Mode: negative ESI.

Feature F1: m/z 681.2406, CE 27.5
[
m=93.035 i=561 "C6H5O-"
m=96.960 i=163
m=111.045 i=71 "C6H7O2-"
m=133.030 i=60 "C8H5O2-"
m=135.045 i=285 "C8H7O2-"
m=137.025 i=409 "C7H5O3-"
m=155.035 i=142 "C7H7O4-"
m=161.025 i=253 "C9H5O3-"
m=173.046 i=1000 "C7H9O5-"
m=174.049 i=44
m=179.035 i=258 "C9H7O4-"
m=183.103 i=114 "C10H15O3-"
m=191.056 i=307 "C7H11O6-"
m=335.077 i=527 "C16H15O8-"
m=357.156 i=938 "C17H25O8-"
m=358.159 i=84
m=497.130 i=77 "C22H25O13-"
m=519.189 i=121 "C26H31O11-"
]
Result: Ion C32H41O16-, likely [M-H]- of C32H42O16; structure open.

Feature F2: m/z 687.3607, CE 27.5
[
m=59.014 i=50 "C2H3O2-"
m=71.014 i=33
m=85.030 i=20
m=89.025 i=20
m=101.025 i=24
m=108.022 i=259 "C6H4O2-•"
m=123.045 i=106 "C7H7O2-"
m=128.036 i=25
m=152.012 i=537 "C7H4O4-•"
m=167.035 i=1000 "C8H7O4-"
m=168.039 i=35
m=173.046 i=20
m=191.056 i=75 "C7H11O6-"
m=209.118 i=28
m=375.275 i=107 "C20H39O6-"
m=644.327 i=25
m=687.358 i=61 "precursor"
]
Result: Formula only (level 4): ion C34H55O14-; adduct uncertain.

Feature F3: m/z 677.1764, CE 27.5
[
m=59.014 i=24
m=79.957 i=202
m=95.952 i=81
m=96.960 i=1000 "HO4S-"
m=110.976 i=52 "CH3O4S-"
m=191.056 i=25
m=327.109 i=21
m=499.091 i=84 "C21H23O12S-"
m=515.124 i=68 "C22H27O12S-"
m=677.176 i=661 "precursor"
]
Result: Ion C28H37O17S-, likely [M-H]- of C28H38O17S; structure open.

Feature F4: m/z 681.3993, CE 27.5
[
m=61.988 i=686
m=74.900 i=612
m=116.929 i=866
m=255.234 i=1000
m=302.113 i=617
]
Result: Unassigned.

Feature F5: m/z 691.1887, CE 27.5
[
m=59.014 i=302 "C2H3O2-"
m=71.014 i=268 "C3H3O2-"
m=82.954 i=311
m=96.960 i=527
m=191.056 i=543 "C7H11O6-"
m=228.007 i=371
m=229.014 i=486
m=243.030 i=582 "C13H7O5-"
m=281.082 i=352 "C17H13O4-"
m=295.098 i=295 "C18H15O4-"
m=311.104 i=208
m=323.094 i=407 "C19H15O5-"
m=341.103 i=461 "C19H17O6-"
m=349.072 i=260 "C20H13O6-"
m=367.082 i=1000 "C20H15O7-"
m=641.225 i=289
m=647.199 i=487 "C31H35O15- (loss of CO2)"
m=691.182 i=395 "precursor"
]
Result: Ion C32H35O17-, likely [M-H]- of C32H36O17; structure open.

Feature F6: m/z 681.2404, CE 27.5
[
m=67.019 i=21
m=85.030 i=58 "C4H5O2-"
m=87.009 i=31
m=93.035 i=151 "C6H5O-"
m=96.960 i=27
m=135.045 i=104 "C8H7O2-"
m=137.025 i=20
m=161.025 i=56 "C9H5O3-"
m=173.046 i=90 "C7H9O5-"
m=179.035 i=106 "C9H7O4-"
m=191.056 i=1000 "C7H11O6-"
m=192.059 i=31
m=335.077 i=24
m=353.088 i=148 "C16H17O9-"
m=357.155 i=39
m=681.242 i=173 "precursor"
]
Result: Ion C32H41O16-, likely [M-H]- of C32H42O16; structure open.

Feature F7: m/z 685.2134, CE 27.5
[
m=59.014 i=55 "C2H3O2-"
m=71.014 i=79 "C3H3O2-"
m=93.035 i=369 "C6H5O-"
m=101.024 i=72 "C4H5O3-"
m=137.025 i=585 "C7H5O3-"
m=147.045 i=83 "C9H7O2-"
m=148.053 i=85 "C9H8O2-•"
m=151.040 i=61 "C8H7O3-"
m=159.045 i=53 "C10H7O2-"
m=160.053 i=144 "C10H8O2-•"
m=161.061 i=60 "C10H9O2-"
m=163.040 i=49 "C9H7O3-"
m=175.077 i=100 "C11H11O2-"
m=177.056 i=58 "C10H9O3-"
m=191.056 i=101 "C7H11O6-"
m=281.067 i=224 "C13H13O7-"
m=359.151 i=106 "C20H23O6-"
m=685.214 i=1000 "precursor"
]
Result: Ion C34H37O15-, likely [M-H]- of C34H38O15; structure open.

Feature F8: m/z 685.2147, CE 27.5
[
m=59.014 i=54 "C2H3O2-"
m=71.014 i=86 "C3H3O2-"
m=93.035 i=318 "C6H5O-"
m=101.025 i=55 "C4H5O3-"
m=137.025 i=558 "C7H5O3-"
m=147.045 i=79 "C9H7O2-"
m=148.053 i=66 "C9H8O2-•"
m=151.040 i=51 "C8H7O3-"
m=159.045 i=52 "C10H7O2-"
m=160.053 i=102 "C10H8O2-•"
m=167.035 i=71 "C8H7O4-"
m=173.046 i=58 "C7H9O5-"
m=175.076 i=97 "C11H11O2-"
m=177.056 i=70 "C10H9O3-"
m=191.056 i=110 "C7H11O6-"
m=281.067 i=252 "C13H13O7-"
m=359.150 i=89 "C20H23O6-"
m=685.214 i=1000 "precursor"
]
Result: Ion C34H37O15-, likely [M-H]- of C34H38O15; structure open.

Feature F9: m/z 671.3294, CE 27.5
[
m=59.014 i=105 "C2H3O2-"
m=71.014 i=68 "C3H3O2-"
m=83.050 i=75 "C5H7O-"
m=97.030 i=59 "C5H5O2-"
m=101.025 i=63 "C4H5O3-"
m=109.066 i=159 "C7H9O-"
m=163.113 i=150 "C11H15O-"
m=181.124 i=70 "C11H17O2-"
m=207.103 i=544 "C12H15O3-"
m=209.118 i=1000 "C12H17O3-"
m=210.122 i=63
m=225.113 i=464 "C12H17O4-"
m=227.129 i=146 "C12H19O4-"
m=253.093 i=92 "C9H17O8-"
m=461.204 i=126 "C21H33O11-"
m=635.308 i=78 "C33H47O12- (loss of 2 H2O)"
m=653.318 i=150 "C33H49O13- (loss of H2O)"
m=671.329 i=236 "precursor"
]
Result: Ion C33H51O14-, likely [M-H]- of C33H52O14; structure open.

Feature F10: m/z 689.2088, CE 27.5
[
m=65.003 i=210 "C4HO-"
m=83.014 i=134 "C4H3O2-"
m=96.960 i=567
m=107.014 i=303
m=125.025 i=311 "C6H5O3-"
m=151.004 i=757
m=171.103 i=261 "C9H15O3-"
m=191.056 i=583 "C7H11O6-"
m=201.092 i=680 "C13H13O2-"
m=209.118 i=392 "C12H17O3-"
m=229.087 i=427 "C14H13O3-"
m=279.067 i=138 "C17H11O4-"
m=353.104 i=216 "C20H17O6-"
m=363.088 i=611 "C21H15O6-"
m=381.098 i=685 "C21H17O7-"
m=671.198 i=614 "C33H35O15- (loss of H2O)"
m=672.199 i=133
m=689.209 i=1000 "precursor"
]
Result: Tentative composition C33H37O16-.

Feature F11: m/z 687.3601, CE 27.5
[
m=59.014 i=1000 "C2H3O2-"
m=71.014 i=510 "C3H3O2-"
m=73.030 i=159 "C3H5O2-"
m=83.014 i=62 "C4H3O2-"
m=85.030 i=152 "C4H5O2-"
m=89.025 i=432 "C3H5O3-"
m=95.014 i=43 "C5H3O2-"
m=96.960 i=42
m=101.025 i=324 "C4H5O3-"
m=113.025 i=292 "C5H5O3-"
m=119.035 i=196 "C4H7O4-"
m=143.035 i=56 "C6H7O4-"
m=161.046 i=102 "C6H9O5-"
m=179.056 i=121 "C6H11O6-"
m=627.339 i=283 "C32H51O12- (loss of C2H4O2)"
m=628.343 i=51
m=645.350 i=207 "C32H53O13- (loss of C2H2O)"
m=687.353 i=55
]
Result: The ion is C34H55O14-.

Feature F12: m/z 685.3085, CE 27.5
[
m=59.014 i=80 "C2H3O2-"
m=69.035 i=42 "C4H5O-"
m=71.014 i=60 "C3H3O2-"
m=83.050 i=37 "C5H7O-"
m=96.960 i=46
m=97.030 i=37 "C5H5O2-"
m=109.066 i=149 "C7H9O-"
m=161.097 i=39 "C11H13O-"
m=163.113 i=73 "C11H15O-"
m=179.108 i=69 "C11H15O2-"
m=181.123 i=37 "C11H17O2-"
m=191.056 i=50 "C7H11O6-"
m=197.118 i=554 "C11H17O3-"
m=207.103 i=221 "C12H15O3-"
m=209.118 i=59 "C12H17O3-"
m=225.114 i=120 "C12H17O4-"
m=253.093 i=40 "C9H17O8-"
m=685.308 i=1000 "precursor"
]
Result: Tentative composition C33H49O15-.

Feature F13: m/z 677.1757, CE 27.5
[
m=59.014 i=148 "C2H3O2-"
m=71.014 i=95 "C3H3O2-"
m=79.957 i=79
m=85.029 i=21
m=89.025 i=57 "C3H5O3-"
m=95.952 i=137
m=96.960 i=1000 "HO4S-"
m=101.025 i=47 "C4H5O3-"
m=113.025 i=24
m=119.035 i=24
m=122.976 i=30
m=179.035 i=25
m=191.056 i=34
m=305.034 i=63 "C11H13O8S-"
m=499.130 i=32
m=677.176 i=365 "precursor"
]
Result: Ion C28H37O17S-, likely [M-H]- of C28H38O17S; structure open.

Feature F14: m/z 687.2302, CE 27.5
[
m=59.014 i=113 "C2H3O2-"
m=71.014 i=181 "C3H3O2-"
m=93.035 i=433 "C6H5O-"
m=96.960 i=141
m=137.025 i=694 "C7H5O3-"
m=150.032 i=318 "C8H6O3-•"
m=151.040 i=138 "C8H7O3-"
m=161.025 i=279 "C9H5O3-"
m=165.056 i=220 "C9H9O3-"
m=176.048 i=128 "C10H8O3-•"
m=179.035 i=471 "C9H7O4-"
m=180.043 i=169 "C9H8O4-•"
m=191.056 i=203 "C7H11O6-"
m=194.059 i=306 "C10H10O4-•"
m=195.066 i=403 "C10H11O4-"
m=209.082 i=236 "C11H13O4-"
m=281.067 i=925 "C13H13O7-"
m=477.141 i=1000 "C23H25O11-"
]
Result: The ion is C34H39O15-.

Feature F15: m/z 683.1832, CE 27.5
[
m=67.019 i=26
m=71.014 i=25
m=85.030 i=62 "C4H5O2-"
m=87.009 i=38
m=93.035 i=149 "C6H5O-"
m=96.960 i=39
m=133.030 i=52 "C8H5O2-"
m=135.045 i=136 "C8H7O2-"
m=155.035 i=48 "C7H7O4-"
m=161.024 i=46 "C9H5O3-"
m=173.046 i=47 "C7H9O5-"
m=179.035 i=99 "C9H7O4-"
m=191.056 i=1000 "C7H11O6-"
m=192.060 i=35
m=317.088 i=64 "C13H17O9-"
m=353.088 i=336 "C16H17O9-"
m=395.099 i=58 "C18H19O10-"
m=683.181 i=87 "precursor"
]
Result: Ion C30H35O18-, likely [M-H]- of C30H36O18; structure open.

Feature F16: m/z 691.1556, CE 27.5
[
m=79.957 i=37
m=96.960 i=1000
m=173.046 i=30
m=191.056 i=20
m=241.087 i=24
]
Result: Unassigned.

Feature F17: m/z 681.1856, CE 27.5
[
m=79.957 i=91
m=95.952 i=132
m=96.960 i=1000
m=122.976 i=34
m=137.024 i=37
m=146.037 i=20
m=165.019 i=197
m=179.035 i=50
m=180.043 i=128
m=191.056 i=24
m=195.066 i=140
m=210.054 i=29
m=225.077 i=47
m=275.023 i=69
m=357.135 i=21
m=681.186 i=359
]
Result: No annotation.

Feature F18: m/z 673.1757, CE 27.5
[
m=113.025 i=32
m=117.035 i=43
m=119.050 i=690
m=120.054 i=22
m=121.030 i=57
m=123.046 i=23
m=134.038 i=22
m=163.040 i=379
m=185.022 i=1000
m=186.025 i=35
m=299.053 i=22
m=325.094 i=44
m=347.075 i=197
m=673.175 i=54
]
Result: Not annotated.

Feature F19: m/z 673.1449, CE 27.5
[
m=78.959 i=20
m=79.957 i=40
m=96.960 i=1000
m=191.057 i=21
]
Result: Unknown.

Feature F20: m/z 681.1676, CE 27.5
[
m=57.035 i=218 "C3H5O-"
m=59.014 i=52 "C2H3O2-"
m=71.014 i=75 "C3H3O2-"
m=83.014 i=101 "C4H3O2-"
m=85.030 i=1000 "C4H5O2-"
m=96.960 i=183
m=101.025 i=83 "C4H5O3-"
m=111.009 i=255 "C5H3O3-"
m=119.050 i=676 "C8H7O-"
m=121.030 i=165 "C7H5O2-"
m=129.020 i=587 "C5H5O4-"
m=135.046 i=56 "C8H7O2-"
m=163.040 i=549 "C9H7O3-"
m=191.056 i=334 "C7H11O6-"
m=205.035 i=301 "C7H9O7-"
m=325.093 i=48 "C15H17O8-"
m=327.072 i=411 "C14H15O9-"
m=375.071 i=53
]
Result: Tentative composition C30H33O18-.

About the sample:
Species named by the depositors: Juncus setchuensis
Mass spectrometer: Q Exactive
Study: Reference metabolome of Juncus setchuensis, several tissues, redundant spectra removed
